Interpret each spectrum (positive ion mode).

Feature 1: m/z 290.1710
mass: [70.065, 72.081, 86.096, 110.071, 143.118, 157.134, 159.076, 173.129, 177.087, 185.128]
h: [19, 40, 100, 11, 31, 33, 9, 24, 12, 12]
label: ["C4H8N+", "C4H10N+", "C5H12N+", "C5H8N3+", "C7H15N2O+", "C8H17N2O+", "C6H11N2O3+", "C8H17N2O2+", "C6H13N2O4+", "C9H17N2O2+"]
-> Likely formula C12H23N3O5 ([M+H]+, ion C12H24N3O5+). RT 1.7 min.
Candidates for C12H23N3O5 [M+H]+, with the chance of each: Leu-Ala-Ser, CC(C)CC(N)C(=O)NC(C)C(=O)NC(CO)C(=O)O (15%); none of these (85%)

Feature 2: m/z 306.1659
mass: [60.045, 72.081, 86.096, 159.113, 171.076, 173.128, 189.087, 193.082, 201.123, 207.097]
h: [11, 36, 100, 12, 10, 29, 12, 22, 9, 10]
label: ["C2H6NO+", "C4H10N+", "C5H12N+", "C7H15N2O2+", "C7H11N2O3+", "C8H17N2O2+", "C7H13N2O4+", "C6H13N2O5+", "C9H17N2O3+", "C7H15N2O5+ loss of C5H9NO"]
-> Likely formula C12H23N3O6 ([M+H]+, ion C12H24N3O6+). RT 1.7 min.
Candidates for C12H23N3O6 [M+H]+, with the chance of each: Leu-Ser-Ser, CC(C)CC(N)C(=O)NC(CO)C(=O)NC(CO)C(=O)O (39%); Ile-Ser-Ser, CCC(C)C(N)C(=O)NC(CO)C(=O)NC(CO)C(=O)O (8%); none of these (53%)

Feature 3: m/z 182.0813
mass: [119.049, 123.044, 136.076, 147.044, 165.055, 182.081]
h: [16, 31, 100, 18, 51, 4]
label: ["C8H7O+ loss of CH5NO2", "C7H7O2+ loss of C2H5NO", "C8H10NO+ loss of CH2O2", "C9H7O2+ loss of H2O + NH3", "C9H9O3+ loss of NH3", "C9H12NO3+ precursor"]
-> Level 2: Tyrosine | C9H11NO3 | [M+H]+ | NC(Cc1ccc(O)cc1)C(=O)O. RT 1.7 min.

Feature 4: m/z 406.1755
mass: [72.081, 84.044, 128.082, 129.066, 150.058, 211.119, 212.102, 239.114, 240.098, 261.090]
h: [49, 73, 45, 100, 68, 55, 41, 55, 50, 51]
label: ["C4H10N+", "C4H6NO+", "C5H10N3O+", "C5H9N2O2+", "C5H12NO2S+", "C9H15N4O2+", "C9H14N3O3+", "C10H15N4O3+", "C10H14N3O4+", "C10H17N2O4S+"]
-> Likely formula C15H27N5O6S ([M+H]+, ion C15H28N5O6S+). RT 1.7 min.
Candidates for C15H27N5O6S [M+H]+, with the chance of each: Gln-Gln-Met, CSCCC(NC(=O)C(CCC(N)=O)NC(=O)C(N)CCC(N)=O)C(=O)O (48%); none of these (52%)

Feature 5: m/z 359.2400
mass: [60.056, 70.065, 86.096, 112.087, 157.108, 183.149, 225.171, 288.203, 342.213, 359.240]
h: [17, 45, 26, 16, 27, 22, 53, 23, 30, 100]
label: [null, "C4H8N+", "C5H12N+", "C5H10N3+", "C6H13N4O+", "C10H19N2O+", "C11H21N4O+", "C12H26N5O3+ loss of C3H5NO", "C15H28N5O4+ loss of NH3", "C15H31N6O4+ precursor"]
-> Likely formula C15H30N6O4 ([M+H]+, ion C15H31N6O4+). Class: Polypeptides. RT 1.7 min.
Candidates for C15H30N6O4 [M+H]+, with the chance of each: Arg-Leu-Ala, CC(C)CC(NC(=O)C(N)CCCN=C(N)N)C(=O)NC(C)C(=O)O (16%); Arg-Ile-Ala, CCC(C)C(NC(=O)C(N)CCCN=C(N)N)C(=O)NC(C)C(=O)O (9%); none of these (75%)

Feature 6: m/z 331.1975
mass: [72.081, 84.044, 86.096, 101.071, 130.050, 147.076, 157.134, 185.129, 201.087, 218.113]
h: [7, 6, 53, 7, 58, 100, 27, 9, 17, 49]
label: ["C4H10N+", "C4H6NO+", "C5H12N+", "C4H9N2O+", "C5H8NO3+", "C5H11N2O3+", "C8H17N2O+", "C9H17N2O2+", "C8H13N2O4+", "C8H16N3O4+"]
-> Likely formula C14H26N4O5 ([M+H]+, ion C14H27N4O5+). Class: Polypeptides. RT 1.8 min.
Candidates for C14H26N4O5 [M+H]+, with the chance of each: Ala-Leu-Gln, CC(C)CC(NC(=O)C(C)N)C(=O)NC(CCC(N)=O)C(=O)O (25%); Ala-Ile-Gln, CCC(C)C(NC(=O)C(C)N)C(=O)NC(CCC(N)=O)C(=O)O (11%); none of these (64%)

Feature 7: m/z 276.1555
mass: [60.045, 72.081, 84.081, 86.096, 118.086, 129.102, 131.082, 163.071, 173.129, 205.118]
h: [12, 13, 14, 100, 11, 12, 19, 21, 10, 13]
label: ["C2H6NO+", "C4H10N+", "C5H10N+", "C5H12N+", "C5H12NO2+", "C6H13N2O+", "C5H11N2O2+", "C5H11N2O4+", "C8H17N2O2+", "C8H17N2O4+ loss of C3H5NO"]
-> Likely formula C11H21N3O5 ([M+H]+, ion C11H22N3O5+). RT 1.8 min.

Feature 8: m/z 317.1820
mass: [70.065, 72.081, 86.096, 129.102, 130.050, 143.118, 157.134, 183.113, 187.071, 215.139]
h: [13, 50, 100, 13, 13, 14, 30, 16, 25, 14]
label: ["C4H8N+", "C4H10N+", "C5H12N+", "C6H13N2O+", "C5H8NO3+", "C7H15N2O+", "C8H17N2O+", "C9H15N2O2+", "C7H11N2O4+", "C10H19N2O3+"]
-> Likely formula C13H24N4O5 ([M+H]+, ion C13H25N4O5+). RT 1.8 min.

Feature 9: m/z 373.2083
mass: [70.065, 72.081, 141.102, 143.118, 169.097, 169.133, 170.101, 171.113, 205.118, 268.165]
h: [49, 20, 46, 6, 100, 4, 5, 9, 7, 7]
label: ["C4H8N+", "C4H10N+", "C7H13N2O+", "C7H15N2O+", "C8H13N2O2+", "C9H17N2O+", null, "C8H15N2O2+", "C8H17N2O4+", "C13H22N3O3+"]
-> The ion is C16H29N4O6+. Class: Polypeptides. RT 1.8 min.

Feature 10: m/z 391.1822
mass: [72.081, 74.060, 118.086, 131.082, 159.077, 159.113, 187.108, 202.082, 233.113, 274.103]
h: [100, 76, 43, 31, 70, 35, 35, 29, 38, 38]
label: ["C4H10N+", "C3H8NO+", "C5H12NO2+", "C5H11N2O2+", "C6H11N2O3+", "C7H15N2O2+", "C8H15N2O3+", "C7H12N3O4+", "C9H17N2O5+", "C10H16N3O6+"]
-> Likely formula C15H26N4O8 ([M+H]+, ion C15H27N4O8+). RT 1.8 min.
Candidates for C15H26N4O8 [M+H]+, with the chance of each: CC(C)C(NC(=O)C(CC(=O)O)NC(=O)CNC(=O)C(N)C(C)O)C(=O)O (in silico) (14%); CC(N)C(=O)NC(CO)C(=O)NC(CC(=O)O)C(=O)NC(C(=O)O)C(C)C (in silico) (3%); none of these (83%)

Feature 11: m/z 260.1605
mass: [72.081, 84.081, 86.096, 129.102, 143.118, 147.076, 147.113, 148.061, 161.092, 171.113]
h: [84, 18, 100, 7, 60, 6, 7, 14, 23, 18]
label: ["C4H10N+", "C5H10N+", "C5H12N+", "C6H13N2O+", "C7H15N2O+", "C5H11N2O3+", "C6H15N2O2+", "C5H10NO4+", "C6H13N2O3+ loss of C5H9NO", "C8H15N2O2+ loss of C3H7NO2"]
-> The ion is C11H22N3O4+. Class: Polypeptides. RT 1.8 min.

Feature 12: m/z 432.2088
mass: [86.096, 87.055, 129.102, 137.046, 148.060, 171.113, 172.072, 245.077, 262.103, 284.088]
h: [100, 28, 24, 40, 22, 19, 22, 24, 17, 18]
label: ["C5H12N+", "C3H7N2O+", "C6H13N2O+", "C5H5N4O+", "C5H10NO4+", "C8H15N2O2+", "C6H10N3O3+", "C9H13N2O6+", "C9H16N3O6+", "C11H14N3O6+"]
-> Likely formula C17H29N5O8 ([M+H]+, ion C17H30N5O8+). Class: Polypeptides. RT 1.8 min.
Candidates for C17H29N5O8 [M+H]+, with the chance of each: CCC(C)C(N)C(=O)NCC(=O)NC(CC(N)=O)C(=O)NC(CCC(=O)O)C(=O)O (in silico) (10%); none of these (90%)

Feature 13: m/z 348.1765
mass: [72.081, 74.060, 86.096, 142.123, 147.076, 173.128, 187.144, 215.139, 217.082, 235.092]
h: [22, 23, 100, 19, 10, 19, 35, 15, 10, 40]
label: ["C4H10N+", "C3H8NO+", "C5H12N+", "C8H16NO+", "C5H11N2O3+", "C8H17N2O2+", "C9H19N2O2+", "C10H19N2O3+", "C8H13N2O5+", "C8H15N2O6+"]
-> Likely formula C14H25N3O7 ([M+H]+, ion C14H26N3O7+). Class: Polypeptides. RT 1.8 min.
Candidates for C14H25N3O7 [M+H]+, with the chance of each: Ile-Thr-Asp, CCC(C)C(N)C(=O)NC(C(=O)NC(CC(=O)O)C(=O)O)C(C)O (10%); Leu-Thr-Asp, CC(C)CC(N)C(=O)NC(C(=O)NC(CC(=O)O)C(=O)O)C(C)O (7%); none of these (83%)

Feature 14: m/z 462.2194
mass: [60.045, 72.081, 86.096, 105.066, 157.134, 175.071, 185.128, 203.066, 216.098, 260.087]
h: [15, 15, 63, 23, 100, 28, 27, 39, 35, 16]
label: ["C2H6NO+", "C4H10N+", "C5H12N+", "C3H9N2O2+", "C8H17N2O+", "C6H11N2O4+", "C9H17N2O2+", "C7H11N2O5+", "C8H14N3O4+", "C9H14N3O6+"]
-> Likely formula C18H31N5O9 ([M+H]+, ion C18H32N5O9+). Class: Polypeptides. RT 1.9 min.
Candidates for C18H31N5O9 [M+H]+, with the chance of each: CC(C)CC(NC(=O)C(C)N)C(=O)NC(CC(=O)O)C(=O)NC(CO)C(=O)NCC(=O)O (in silico) (12%); none of these (88%)

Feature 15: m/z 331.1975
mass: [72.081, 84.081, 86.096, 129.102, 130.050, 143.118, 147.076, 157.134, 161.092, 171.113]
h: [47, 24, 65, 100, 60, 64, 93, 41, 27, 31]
label: ["C4H10N+", "C5H10N+", "C5H12N+", "C6H13N2O+", "C5H8NO3+", "C7H15N2O+", "C5H11N2O3+", "C8H17N2O+", "C6H13N2O3+", "C8H15N2O2+"]
-> Likely formula C14H26N4O5 ([M+H]+, ion C14H27N4O5+). RT 1.9 min.
Candidates for C14H26N4O5 [M+H]+, with the chance of each: Ala-Leu-Gln, CC(C)CC(NC(=O)C(C)N)C(=O)NC(CCC(N)=O)C(=O)O (10%); Ile-Ala-Gln, CCC(C)C(N)C(=O)NC(C)C(=O)NC(CCC(N)=O)C(=O)O (6%); Leu-Ala-Gln, CC(C)CC(N)C(=O)NC(C)C(=O)NC(CCC(N)=O)C(=O)O (5%); Ala-Ile-Gln, CCC(C)C(NC(=O)C(C)N)C(=O)NC(CCC(N)=O)C(=O)O (5%); none of these (74%)

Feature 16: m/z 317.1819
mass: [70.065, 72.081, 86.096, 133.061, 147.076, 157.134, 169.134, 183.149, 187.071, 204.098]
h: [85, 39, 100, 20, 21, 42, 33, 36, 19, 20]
label: ["C4H8N+", "C4H10N+", "C5H12N+", "C4H9N2O3+", "C5H11N2O3+", "C8H17N2O+", "C9H17N2O+", "C10H19N2O+", "C7H11N2O4+", "C7H14N3O4+"]
-> Likely formula C13H24N4O5 ([M+H]+, ion C13H25N4O5+). RT 1.9 min.

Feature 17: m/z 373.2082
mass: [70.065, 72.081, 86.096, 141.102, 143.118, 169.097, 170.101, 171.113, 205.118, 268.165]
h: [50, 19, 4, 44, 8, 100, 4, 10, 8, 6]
label: ["C4H8N+", "C4H10N+", "C5H12N+", "C7H13N2O+", "C7H15N2O+", "C8H13N2O2+", null, "C8H15N2O2+", "C8H17N2O4+", "C13H22N3O3+"]
-> The ion is C16H29N4O6+. RT 1.9 min.

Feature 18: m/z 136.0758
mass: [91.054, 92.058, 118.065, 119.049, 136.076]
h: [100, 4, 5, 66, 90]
label: ["C7H7+ loss of CH3NO", null, "C8H8N+ loss of H2O", "C8H7O+ loss of NH3", "C8H10NO+ precursor"]
-> The ion is C8H10NO+. RT 1.9 min.

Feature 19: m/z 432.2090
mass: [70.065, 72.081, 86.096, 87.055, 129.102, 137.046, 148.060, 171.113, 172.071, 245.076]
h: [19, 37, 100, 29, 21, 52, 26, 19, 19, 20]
label: ["C4H8N+", "C4H10N+", "C5H12N+", "C3H7N2O+", "C6H13N2O+", "C5H5N4O+", "C5H10NO4+", "C8H15N2O2+", "C6H10N3O3+", "C9H13N2O6+"]
-> Likely formula C17H29N5O8 ([M+H]+, ion C17H30N5O8+). Class: Polypeptides. RT 1.9 min.
Candidates for C17H29N5O8 [M+H]+, with the chance of each: CCC(C)C(N)C(=O)NCC(=O)NC(CC(N)=O)C(=O)NC(CCC(=O)O)C(=O)O (in silico) (10%); none of these (90%)

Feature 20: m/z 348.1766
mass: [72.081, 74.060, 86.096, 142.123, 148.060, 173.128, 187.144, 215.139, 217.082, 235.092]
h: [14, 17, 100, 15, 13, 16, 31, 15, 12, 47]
label: ["C4H10N+", "C3H8NO+", "C5H12N+", "C8H16NO+", "C5H10NO4+", "C8H17N2O2+", "C9H19N2O2+", "C10H19N2O3+", "C8H13N2O5+", "C8H15N2O6+"]
-> Likely formula C14H25N3O7 ([M+H]+, ion C14H26N3O7+). RT 1.9 min.
Candidates for C14H25N3O7 [M+H]+, with the chance of each: Ile-Thr-Asp, CCC(C)C(N)C(=O)NC(C(=O)NC(CC(=O)O)C(=O)O)C(C)O (10%); Leu-Thr-Asp, CC(C)CC(N)C(=O)NC(C(=O)NC(CC(=O)O)C(=O)O)C(C)O (7%); none of these (83%)

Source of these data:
Source given for the study: Mammalia
Acquired on: Q Exactive
Preparation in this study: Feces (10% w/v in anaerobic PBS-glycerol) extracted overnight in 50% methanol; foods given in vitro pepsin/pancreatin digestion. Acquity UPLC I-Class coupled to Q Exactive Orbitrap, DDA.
Method: LC-MS/MS, Q Exactive, DDA
Material: in vitro digested food
Extract: 50% methanol
Data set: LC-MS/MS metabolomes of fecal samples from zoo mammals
